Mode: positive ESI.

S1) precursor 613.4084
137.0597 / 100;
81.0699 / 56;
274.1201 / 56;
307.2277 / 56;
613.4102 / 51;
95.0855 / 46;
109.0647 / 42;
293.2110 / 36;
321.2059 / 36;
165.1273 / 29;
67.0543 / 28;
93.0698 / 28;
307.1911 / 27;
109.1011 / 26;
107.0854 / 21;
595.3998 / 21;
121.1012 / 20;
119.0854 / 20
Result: Composition C37H57O7+; not identified further. It comes off at 7.4 min.
Assigned peaks: 67.0543 = C5H7+; 81.0699 = C6H9+; 93.0698 = C7H9+; 95.0855 = C7H11+; 107.0854 = C8H11+; 109.0647 = C7H9O+; 109.1011 = C8H13+; 119.0854 = C9H11+; 137.0597 = C8H9O2+; 165.1273 = C11H17O+; 274.1201 = C16H18O4+•; 293.2110 = C18H29O3+; 307.1911 = C18H27O4+; 321.2059 = C19H29O4+; 595.3998 = C37H55O6+ loss of H2O; 613.4102 = C37H57O7+ (precursor)

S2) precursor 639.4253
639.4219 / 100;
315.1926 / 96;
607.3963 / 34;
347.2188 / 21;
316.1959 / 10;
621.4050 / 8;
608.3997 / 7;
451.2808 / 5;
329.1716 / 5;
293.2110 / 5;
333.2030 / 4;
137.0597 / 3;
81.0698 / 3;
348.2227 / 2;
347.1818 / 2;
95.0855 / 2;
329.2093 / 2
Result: C37H60NaO7+; most likely C37H60O7 as [M+Na]+. No structure assigned. It comes off at 8.0 min.
Assigned peaks: 293.2110 = C18H29O3+; 315.1926 = C18H28NaO3+; 329.1716 = C18H26NaO4+; 333.2030 = C18H30NaO4+; 347.2188 = C19H32NaO4+; 451.2808 = C27H40NaO4+; 607.3963 = C36H56NaO6+ loss of CH4O; 639.4219 = C37H60NaO7+ (precursor)

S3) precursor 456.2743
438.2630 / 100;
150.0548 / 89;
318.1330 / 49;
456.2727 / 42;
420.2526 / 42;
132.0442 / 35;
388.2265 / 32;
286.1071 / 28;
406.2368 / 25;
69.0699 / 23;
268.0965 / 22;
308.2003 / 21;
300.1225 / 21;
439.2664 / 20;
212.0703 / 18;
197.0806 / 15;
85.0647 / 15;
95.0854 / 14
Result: Best ion formula, uncertain: C27H38NO5+. It comes off at 7.9 min.
Assigned peaks: 69.0699 = C5H9+; 85.0647 = C5H9O+; 95.0854 = C7H11+; 132.0442 = C8H6NO+; 150.0548 = C8H8NO2+; 197.0806 = C10H13O4+; 212.0703 = C13H10NO2+; 268.0965 = C16H14NO3+; 286.1071 = C16H16NO4+; 300.1225 = C17H18NO4+; 308.2003 = C21H26NO+; 318.1330 = C17H20NO5+; 388.2265 = C26H30NO2+ loss of CH8O3; 406.2368 = C26H32NO3+ loss of CH6O2; 420.2526 = C27H34NO3+ loss of 2 H2O; 438.2630 = C27H36NO4+ loss of H2O; 456.2727 = C27H38NO5+ (precursor)

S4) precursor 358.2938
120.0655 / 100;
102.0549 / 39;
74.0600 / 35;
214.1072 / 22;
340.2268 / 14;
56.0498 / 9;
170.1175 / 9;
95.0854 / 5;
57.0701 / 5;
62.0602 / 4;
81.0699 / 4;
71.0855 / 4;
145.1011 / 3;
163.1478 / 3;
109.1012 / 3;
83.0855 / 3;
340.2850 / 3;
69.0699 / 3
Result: C20H39NO4, [M+H]+: Thr-C16:0 or an isomer (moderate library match). CCCCCCCCCCCCCCCC(=O)NC(C(=O)O)C(C)O Could also be CCCCCCCCCCCCCCCC(=O)NC(CCO)C(=O)O. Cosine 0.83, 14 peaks. It comes off at 7.3 min.
Assigned peaks: 56.0498 = C3H6N+; 57.0701 = C4H9+; 69.0699 = C5H9+; 71.0855 = C5H11+; 74.0600 = C3H8NO+; 81.0699 = C6H9+; 83.0855 = C6H11+; 95.0854 = C7H11+; 102.0549 = C4H8NO2+; 109.1012 = C8H13+; 120.0655 = C4H10NO3+; 340.2850 = C20H38NO3+ loss of H2O

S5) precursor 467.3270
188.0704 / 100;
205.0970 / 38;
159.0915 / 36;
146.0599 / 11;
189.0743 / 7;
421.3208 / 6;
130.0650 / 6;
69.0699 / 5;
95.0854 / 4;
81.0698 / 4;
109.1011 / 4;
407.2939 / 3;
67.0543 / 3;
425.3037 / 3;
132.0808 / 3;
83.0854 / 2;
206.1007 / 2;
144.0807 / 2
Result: FA 18:2 amide of tryptophan, C29H42N2O3, [M+H]+ (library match). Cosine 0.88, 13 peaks. It comes off at 7.8 min.
Assigned peaks: 81.0698 = C6H9+; 83.0854 = C6H11+; 95.0854 = C7H11+; 109.1011 = C8H13+; 130.0650 = C9H8N+; 132.0808 = C9H10N+; 144.0807 = C10H10N+; 146.0599 = C9H8NO+; 159.0915 = C10H11N2+; 188.0704 = C11H10NO2+; 205.0970 = C11H13N2O2+; 421.3208 = C28H41N2O+ loss of CH2O2

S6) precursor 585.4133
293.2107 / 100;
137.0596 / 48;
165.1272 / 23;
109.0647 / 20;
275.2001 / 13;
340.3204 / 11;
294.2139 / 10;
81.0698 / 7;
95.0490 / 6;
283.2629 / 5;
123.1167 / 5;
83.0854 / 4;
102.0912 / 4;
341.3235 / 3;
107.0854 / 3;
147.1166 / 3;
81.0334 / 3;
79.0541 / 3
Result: Composition C36H57O6+; not identified further. It comes off at 7.4 min.
Assigned peaks: 81.0698 = C6H9+; 95.0490 = C6H7O+; 109.0647 = C7H9O+; 123.1167 = C9H15+; 137.0596 = C8H9O2+; 165.1272 = C11H17O+; 275.2001 = C18H27O2+; 283.2629 = C18H35O2+; 293.2107 = C18H29O3+

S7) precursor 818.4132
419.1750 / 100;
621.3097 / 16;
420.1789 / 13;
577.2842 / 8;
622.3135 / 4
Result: No confident match or formula. It comes off at 7.6 min.

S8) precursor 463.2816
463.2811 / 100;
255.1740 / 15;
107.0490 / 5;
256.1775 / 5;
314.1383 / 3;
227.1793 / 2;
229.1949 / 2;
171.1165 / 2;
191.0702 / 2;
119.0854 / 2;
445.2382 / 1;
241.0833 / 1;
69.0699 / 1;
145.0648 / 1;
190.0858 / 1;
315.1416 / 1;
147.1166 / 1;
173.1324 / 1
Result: Composition C28H40NaO4+; not identified further. This ion alone may not settle the call. It comes off at 7.8 min.
Assigned peaks: 69.0699 = C5H9+; 107.0490 = C7H7O+; 119.0854 = C9H11+; 145.0648 = C10H9O+; 147.1166 = C11H15+; 171.1165 = C13H15+; 173.1324 = C13H17+; 191.0702 = C11H11O3+; 227.1793 = C17H23+; 229.1949 = C17H25+; 241.0833 = C13H14NaO3+; 255.1740 = C18H23O+; 463.2811 = C28H40NaO4+ (precursor)

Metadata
Organism or sample type: Alternaria
Instrument: Q Exactive
Time: 3 weeks
Material: fungal culture extract
Method: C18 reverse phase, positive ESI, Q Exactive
Extract: ethyl acetate
Data set: Chemical and Genetic Fungal Diversity
Tags: LCMS, ALTERNARIA
